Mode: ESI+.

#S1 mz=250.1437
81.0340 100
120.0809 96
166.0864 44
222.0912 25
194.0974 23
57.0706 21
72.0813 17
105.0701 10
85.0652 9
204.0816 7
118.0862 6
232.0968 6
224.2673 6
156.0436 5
The ion is C14H20NO3+. Class: Carboxylic acids and derivatives. Retention time: 218 s.
Annotated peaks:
  57.0706 = C4H9+
  72.0813 = C4H10N+
  81.0340 = C5H5O+
  85.0652 = C5H9O+
  105.0701 = C8H9+
  118.0862 = C5H12NO2+
  120.0809 = C8H10N+
  166.0864 = C9H12NO2+

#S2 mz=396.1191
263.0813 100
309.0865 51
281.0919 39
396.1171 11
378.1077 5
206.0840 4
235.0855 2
C20H18N3O6+; most likely C20H17N3O6 as [M+H]+. No structure assigned. Retention time: 219 s.
Chance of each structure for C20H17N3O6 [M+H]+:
  O=C(NC(CO)C(=O)O)c1cc2c([nH]c3ccccc32)c(-c2ccc(CO)o2)n1 (in silico): 0.20
  not listed: 0.80
Annotated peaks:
  263.0813 = C16H11N2O2+
  281.0919 = C16H13N2O3+
  396.1171 = C20H18N3O6+ (precursor)

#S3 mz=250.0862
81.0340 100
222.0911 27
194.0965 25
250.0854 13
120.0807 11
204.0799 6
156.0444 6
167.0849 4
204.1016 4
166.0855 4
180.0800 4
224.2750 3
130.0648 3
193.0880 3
The ion is C16H12NO2+. Retention time: 219 s.
Annotated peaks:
  81.0340 = C5H5O+
  156.0444 = C10H6NO+
  194.0965 = C14H12N+
  222.0911 = C15H12NO+
  250.0854 = C16H12NO2+ (precursor)

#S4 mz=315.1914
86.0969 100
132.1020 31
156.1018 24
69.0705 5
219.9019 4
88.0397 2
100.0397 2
C15H27N2O5+; most likely C15H26N2O5 as [M+H]+. No structure assigned. Class: Carboxylic acids and derivatives. Retention time: 220 s.
Annotated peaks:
  69.0705 = C5H9+
  86.0969 = C5H12N+
  132.1020 = C6H14NO2+
  156.1018 = C8H14NO2+

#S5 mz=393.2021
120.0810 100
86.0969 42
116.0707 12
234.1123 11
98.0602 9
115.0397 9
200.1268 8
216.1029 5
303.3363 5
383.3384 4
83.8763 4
C20H29N2O6+; most likely C20H28N2O6 as [M+H]+. No structure assigned. Class: Carboxylic acids and derivatives. Retention time: 222 s.
Chance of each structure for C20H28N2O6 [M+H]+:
  CC(C)CC(NC(=O)C(Cc1ccccc1)NC(=O)CCCC(=O)O)C(=O)O (in silico): 0.16
  not listed: 0.84
Annotated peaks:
  86.0969 = C5H12N+
  98.0602 = C5H8NO+
  115.0397 = C5H7O3+
  116.0707 = C5H10NO2+
  120.0810 = C8H10N+
  216.1029 = C13H14NO2+
  234.1123 = C13H16NO3+

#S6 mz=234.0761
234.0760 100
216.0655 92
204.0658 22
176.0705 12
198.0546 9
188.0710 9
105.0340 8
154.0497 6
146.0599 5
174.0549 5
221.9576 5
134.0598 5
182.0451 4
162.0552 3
C12H12NO4+; most likely C12H11NO4 as [M+H]+. No structure assigned. Retention time: 223 s.
Annotated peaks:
  105.0340 = C7H5O+
  134.0598 = C8H8NO+
  146.0599 = C9H8NO+
  154.0497 = C7H8NO3+
  174.0549 = C10H8NO2+
  176.0705 = C10H10NO2+
  182.0451 = C8H8NO4+
  188.0710 = C11H10NO2+
  198.0546 = C12H8NO2+
  204.0658 = C11H10NO3+
  216.0655 = C12H10NO3+
  234.0760 = C12H12NO4+ (precursor)

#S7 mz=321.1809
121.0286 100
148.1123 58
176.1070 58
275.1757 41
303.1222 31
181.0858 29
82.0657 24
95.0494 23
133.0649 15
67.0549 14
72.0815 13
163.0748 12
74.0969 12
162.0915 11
The ion is C17H25N2O4+. Retention time: 224 s.
Annotated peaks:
  67.0549 = C5H7+
  72.0815 = C4H10N+
  74.0969 = C4H12N+
  82.0657 = C5H8N+
  95.0494 = C6H7O+
  121.0286 = C7H5O2+
  133.0649 = C9H9O+
  148.1123 = C10H14N+
  162.0915 = C10H12NO+
  163.0748 = C10H11O2+
  176.1070 = C11H14NO+
  181.0858 = C10H13O3+
  275.1757 = C16H23N2O2+

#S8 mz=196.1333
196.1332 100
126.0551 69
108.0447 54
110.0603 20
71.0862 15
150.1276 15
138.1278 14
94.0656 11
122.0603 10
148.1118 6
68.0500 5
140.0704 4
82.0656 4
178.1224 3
The ion is C11H18NO2+. Retention time: 224 s.
Annotated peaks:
  68.0500 = C4H6N+
  71.0862 = C5H11+
  82.0656 = C5H8N+
  94.0656 = C6H8N+
  108.0447 = C6H6NO+
  110.0603 = C6H8NO+
  122.0603 = C7H8NO+
  126.0551 = C6H8NO2+
  138.1278 = C9H16N+
  140.0704 = C7H10NO2+
  148.1118 = C10H14N+
  150.1276 = C10H16N+
  178.1224 = C11H16NO+
  196.1332 = C11H18NO2+ (precursor)

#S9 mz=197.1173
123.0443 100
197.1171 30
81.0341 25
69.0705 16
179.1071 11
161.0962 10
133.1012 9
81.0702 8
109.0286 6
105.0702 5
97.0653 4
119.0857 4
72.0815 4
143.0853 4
The ion is C11H17O3+. Retention time: 225 s.
Annotated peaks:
  69.0705 = C5H9+
  81.0341 = C5H5O+
  81.0702 = C6H9+
  97.0653 = C6H9O+
  105.0702 = C8H9+
  109.0286 = C6H5O2+
  119.0857 = C9H11+
  123.0443 = C7H7O2+
  133.1012 = C10H13+
  161.0962 = C11H13O+
  179.1071 = C11H15O2+
  197.1171 = C11H17O3+ (precursor)

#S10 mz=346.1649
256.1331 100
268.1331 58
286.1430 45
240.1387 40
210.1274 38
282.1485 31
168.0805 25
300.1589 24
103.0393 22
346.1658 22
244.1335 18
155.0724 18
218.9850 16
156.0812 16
C19H24NO5+; most likely C19H23NO5 as [M+H]+. No structure assigned. Retention time: 226 s.
Annotated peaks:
  103.0393 = C4H7O3+
  155.0724 = C11H9N+•
  156.0812 = C11H10N+
  168.0805 = C12H10N+
  210.1274 = C15H16N+
  240.1387 = C16H18NO+
  244.1335 = C15H18NO2+
  256.1331 = C16H18NO2+
  268.1331 = C17H18NO2+
  282.1485 = C18H20NO2+
  346.1658 = C19H24NO5+ (precursor)

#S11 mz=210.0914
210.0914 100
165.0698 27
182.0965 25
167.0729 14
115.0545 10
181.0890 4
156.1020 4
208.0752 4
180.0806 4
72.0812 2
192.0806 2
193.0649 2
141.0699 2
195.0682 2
The ion is C14H12NO+. Retention time: 226 s.
Annotated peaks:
  115.0545 = C9H7+
  141.0699 = C11H9+
  165.0698 = C13H9+
  167.0729 = C12H9N+•
  180.0806 = C13H10N+
  181.0890 = C13H11N+•
  182.0965 = C13H12N+
  192.0806 = C14H10N+
  193.0649 = C14H9O+
  210.0914 = C14H12NO+ (precursor)

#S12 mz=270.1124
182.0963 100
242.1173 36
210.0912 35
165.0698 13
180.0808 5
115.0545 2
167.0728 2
C16H16NO3+; most likely C16H15NO3 as [M+H]+. No structure assigned. Retention time: 226 s.
Annotated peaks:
  165.0698 = C13H9+
  180.0808 = C13H10N+
  182.0963 = C13H12N+
  210.0912 = C14H12NO+
  242.1173 = C15H16NO2+

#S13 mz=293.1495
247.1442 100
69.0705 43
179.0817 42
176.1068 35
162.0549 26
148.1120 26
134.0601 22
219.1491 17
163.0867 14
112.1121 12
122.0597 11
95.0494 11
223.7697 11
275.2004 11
The ion is C15H21N2O4+. Class: Carboxylic acids and derivatives. Retention time: 226 s.
Annotated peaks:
  69.0705 = C5H9+
  95.0494 = C6H7O+
  112.1121 = C7H14N+
  122.0597 = C7H8NO+
  134.0601 = C8H8NO+
  148.1120 = C10H14N+
  162.0549 = C9H8NO2+
  163.0867 = C9H11N2O+
  176.1068 = C11H14NO+
  179.0817 = C9H11N2O2+
  219.1491 = C13H19N2O+
  247.1442 = C14H19N2O2+

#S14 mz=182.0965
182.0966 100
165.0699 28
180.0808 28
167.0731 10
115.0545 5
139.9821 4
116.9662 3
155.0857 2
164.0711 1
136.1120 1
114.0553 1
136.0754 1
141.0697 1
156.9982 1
The ion is C13H12N+. Retention time: 226 s.
Annotated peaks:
  115.0545 = C9H7+
  155.0857 = C12H11+
  165.0699 = C13H9+
  167.0731 = C12H9N+•
  182.0966 = C13H12N+ (precursor)

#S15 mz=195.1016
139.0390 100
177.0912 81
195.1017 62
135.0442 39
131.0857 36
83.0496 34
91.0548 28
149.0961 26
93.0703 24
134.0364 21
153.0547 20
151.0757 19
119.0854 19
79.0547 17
C11H15O3+; most likely C11H14O3 as [M+H]+. No structure assigned. Retention time: 226 s.
Annotated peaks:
  79.0547 = C6H7+
  83.0496 = C5H7O+
  91.0548 = C7H7+
  93.0703 = C7H9+
  119.0854 = C9H11+
  131.0857 = C10H11+
  134.0364 = C8H6O2+•
  135.0442 = C8H7O2+
  139.0390 = C7H7O3+
  149.0961 = C10H13O+
  151.0757 = C9H11O2+
  153.0547 = C8H9O3+
  177.0912 = C11H13O2+
  195.1017 = C11H15O3+ (precursor)

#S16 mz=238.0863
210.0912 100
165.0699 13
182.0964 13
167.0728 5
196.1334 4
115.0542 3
The ion is C15H12NO2+. Retention time: 227 s.
Annotated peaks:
  165.0699 = C13H9+
  182.0964 = C13H12N+
  210.0912 = C14H12NO+

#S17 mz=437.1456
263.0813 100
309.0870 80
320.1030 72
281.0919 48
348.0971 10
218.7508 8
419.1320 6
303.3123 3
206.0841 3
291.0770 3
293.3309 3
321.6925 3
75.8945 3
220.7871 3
C22H21N4O6+; most likely C22H20N4O6 as [M+H]+. No structure assigned. Retention time: 227 s.
Annotated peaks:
  263.0813 = C16H11N2O2+
  281.0919 = C16H13N2O3+
  309.0870 = C17H13N2O4+
  320.1030 = C18H14N3O3+

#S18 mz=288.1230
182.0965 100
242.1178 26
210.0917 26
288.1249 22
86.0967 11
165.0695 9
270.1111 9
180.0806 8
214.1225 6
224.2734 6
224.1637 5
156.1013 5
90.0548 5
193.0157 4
The ion is C16H18NO4+. Retention time: 228 s.
Annotated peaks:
  86.0967 = C5H12N+
  90.0548 = C3H8NO2+
  156.1013 = C8H14NO2+
  165.0695 = C13H9+
  180.0806 = C13H10N+
  182.0965 = C13H12N+
  210.0917 = C14H12NO+
  214.1225 = C14H16NO+
  242.1178 = C15H16NO2+
  288.1249 = C16H18NO4+ (precursor)

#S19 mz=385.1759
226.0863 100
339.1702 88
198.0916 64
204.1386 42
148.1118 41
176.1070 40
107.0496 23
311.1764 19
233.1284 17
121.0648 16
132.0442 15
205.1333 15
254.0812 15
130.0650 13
C21H25N2O5+; most likely C21H24N2O5 as [M+H]+. No structure assigned. Retention time: 230 s.
Annotated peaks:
  107.0496 = C7H7O+
  121.0648 = C8H9O+
  130.0650 = C9H8N+
  132.0442 = C8H6NO+
  148.1118 = C10H14N+
  176.1070 = C11H14NO+
  198.0916 = C13H12NO+
  204.1386 = C13H18NO+
  205.1333 = C12H17N2O+
  226.0863 = C14H12NO2+
  233.1284 = C13H17N2O2+
  254.0812 = C15H12NO3+
  311.1764 = C19H23N2O2+
  339.1702 = C20H23N2O3+

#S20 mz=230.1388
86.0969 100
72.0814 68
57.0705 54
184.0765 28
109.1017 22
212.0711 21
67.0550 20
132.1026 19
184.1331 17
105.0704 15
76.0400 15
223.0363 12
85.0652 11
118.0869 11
C11H20NO4+; most likely C11H19NO4 as [M+H]+. No structure assigned. Class: Carboxylic acids and derivatives. Retention time: 231 s.
Annotated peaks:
  57.0705 = C4H9+
  67.0550 = C5H7+
  72.0814 = C4H10N+
  76.0400 = C2H6NO2+
  85.0652 = C5H9O+
  86.0969 = C5H12N+
  105.0704 = C8H9+
  109.1017 = C8H13+
  118.0869 = C5H12NO2+
  132.1026 = C6H14NO2+
  184.1331 = C10H18NO2+

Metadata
Listed for the study as a whole: Botrytis cinerea, Bacillus subtilis
Acquired on: Q Exactive HF
Study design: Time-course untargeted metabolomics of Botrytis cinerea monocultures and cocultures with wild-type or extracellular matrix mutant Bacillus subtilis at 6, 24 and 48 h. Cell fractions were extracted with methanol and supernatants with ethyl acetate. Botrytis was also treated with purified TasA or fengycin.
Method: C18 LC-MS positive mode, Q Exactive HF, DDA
Dataset: Botrytis-Bacillus - Interaction
